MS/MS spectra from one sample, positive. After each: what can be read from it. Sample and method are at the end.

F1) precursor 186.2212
41.0392;15 (C3H5+) / 56.0574;3 /
57.0701;24 (C4H9+) / 67.9314;1 /
74.0966;25 (C4H12N+) / 75.0990;1 /
84.9567;1 / 86.0952;4 (C5H12N+) /
96.9216;1 / 111.9400;2 /
115.0396;2 / 125.8671;4 /
128.1437;10 (C8H18N+ (loss of C4H10)) / 130.1595;37 (C8H20N+ (loss of C4H8)) /
141.8650;1 / 153.9153;1 /
157.8876;3 / 172.0851;1 /
186.2205;100 (C12H28N+ precursor)
Which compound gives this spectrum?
The ion is C12H28N+. Likely class: Organonitrogen compounds.

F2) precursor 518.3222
57.0346;3 / 69.0696;5 /
73.0472;4 / 86.0966;13 (C5H12N+) /
87.9820;6 / 95.0857;3 (C7H11+) /
104.1062;100 (C5H14NO+) / 281.0457;8 /
281.0677;7 / 313.2723;6 (C19H37O3+) /
341.0145;5 / 351.2122;4 /
388.2425;2 / 390.3051;4 /
415.0332;4 / 450.8133;3 /
459.1569;5 / 459.2452;49 (C21H41NaO7P+ (loss of C3H9N)) /
460.2505;13 / 473.3163;3 /
482.3550;3 / 518.3194;42 (C24H50NNaO7P+ precursor)
What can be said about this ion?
Tentative: LPC 16:0 (C24H50NO7P, [M+Na]+). Branching and the place of the chain on the backbone are not determined. Compound class: lysophosphatidylcholine. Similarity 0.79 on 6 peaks.

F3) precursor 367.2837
43.0556;9 / 55.0544;12 (C4H7+) /
69.0703;18 (C5H9+) / 81.0701;10 (C6H9+) /
97.1024;13 / 109.0983;9 /
123.0796;10 (C8H11O+) / 123.1180;10 /
137.1314;14 (C10H17+) / 147.1163;7 (C11H15+) /
161.1325;10 (C12H17+) / 165.1613;17 /
177.1602;7 / 201.1603;11 /
213.0465;8 / 233.1869;17 /
247.2035;14 (C17H27O+) / 271.2440;9 /
289.2534;15 (C20H33O+ (loss of C2H6O3)) / 295.2369;8 /
313.2508;43 (C22H33O+ (loss of 3 H2O)) / 331.2618;100 (C22H35O2+ (loss of 2 H2O))
Best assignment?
The ion is C22H39O4+.

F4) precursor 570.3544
60.0795;2 / 86.0968;10 (C5H12N+) /
91.0515;2 / 93.0685;1 /
104.1073;95 (C5H14NO+) / 105.1114;1 /
107.0867;2 / 124.9985;1 /
166.0617;3 / 166.0915;2 /
181.0245;2 / 184.0731;73 (C5H15NO4P+) /
185.0746;2 / 240.0994;5 (C8H19NO5P+) /
351.2097;2 / 387.2861;1 /
472.3298;2 / 481.3586;1 /
488.1045;2 / 552.3422;11 (C30H51NO6P+ (loss of H2O)) /
553.3448;1 / 570.3543;100 (C30H53NO7P+ precursor)
Annotation?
Fragments are those of a lysophosphatidylcholine. Mass fits LPC 22:5, C30H52NO7P, as [M+H]+. The chain is known only by its carbons and double bonds.

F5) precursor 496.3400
60.0817;5 / 86.0958;4 (C5H12N+) /
95.0839;3 / 104.1069;100 (C5H14NO+) /
105.1067;2 / 125.0567;2 /
154.1286;2 / 184.0724;99 (C5H15NO4P+) /
184.1319;1 / 185.0770;3 /
193.1233;2 / 258.1090;4 (C8H21NO6P+) /
307.2260;2 / 313.2727;2 /
314.2767;3 / 376.3164;2 /
380.1557;1 / 401.3037;1 /
455.1912;2 / 478.3286;16 (C24H49NO6P+ (loss of H2O)) /
478.4352;3 / 496.3382;62 (C24H51NO7P+ precursor)
Which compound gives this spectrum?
lysophosphatidylcholine; LPC 16:0; C24H50NO7P; [M+H]+.

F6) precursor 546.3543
86.0959;14 (C5H12N+) / 97.1006;4 (C7H13+) /
104.1056;45 / 109.0995;4 /
120.0781;4 / 184.0734;80 (C5H15NO4P+) /
258.1132;6 (C15H16NO3+) / 330.1297;3 /
371.8321;5 / 408.9950;6 /
430.3032;3 / 431.7932;3 /
433.8756;3 / 452.7362;5 /
477.8679;6 / 485.2567;2 /
515.0280;12 / 527.7803;7 /
528.3427;24 (C28H51NO6P+ (loss of H2O)) / 529.2883;5 /
529.3349;9 / 546.3522;100 (C28H53NO7P+ precursor)
What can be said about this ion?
Level 3: LPC 20:3 | C28H52NO7P | [M+H]+. The chain is known only by its carbons and double bonds.

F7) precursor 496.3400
67.0559;2 / 71.0834;4 /
75.0437;2 / 86.0967;6 (C5H12N+) /
87.9807;1 / 104.1065;78 (C5H14NO+) /
116.0760;2 / 184.0724;100 (C5H15NO4P+) /
185.0727;3 / 218.0079;2 /
258.1121;2 / 307.2177;1 /
313.9095;2 / 350.2943;2 /
393.0037;2 / 401.3062;1 /
407.2986;1 / 419.2486;2 /
478.3257;6 (C24H49NO6P+ (loss of H2O)) / 479.1781;2 /
479.3283;3 / 496.3386;63 (C24H51NO7P+ precursor)
Identity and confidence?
Lipid: LPC 16:0 (C24H50NO7P, [M+H]+).

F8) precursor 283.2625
43.0170;28 (C2H3O+) / 43.0541;22 (C3H7+) /
57.0697;55 (C4H9+) / 81.0695;100 (C6H9+) /
85.0647;34 (C5H9O+) / 85.1005;40 (C6H13+) /
95.0854;20 (C7H11+) / 96.0541;28 /
97.0653;62 (C6H9O+) / 97.0995;43 /
99.0770;23 / 109.1013;29 (C8H13+) /
123.1131;32 / 135.1127;32 /
137.1310;25 / 141.1250;16 /
177.0862;23 / 208.8811;16 /
213.1253;22 / 218.7948;15 /
241.0897;16 / 251.9803;39
Which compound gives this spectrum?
The ion is C18H35O2+.

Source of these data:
Sample origin: Homo sapiens
Mass spectrometer: 6545 Q-TOF LC/MS
Study: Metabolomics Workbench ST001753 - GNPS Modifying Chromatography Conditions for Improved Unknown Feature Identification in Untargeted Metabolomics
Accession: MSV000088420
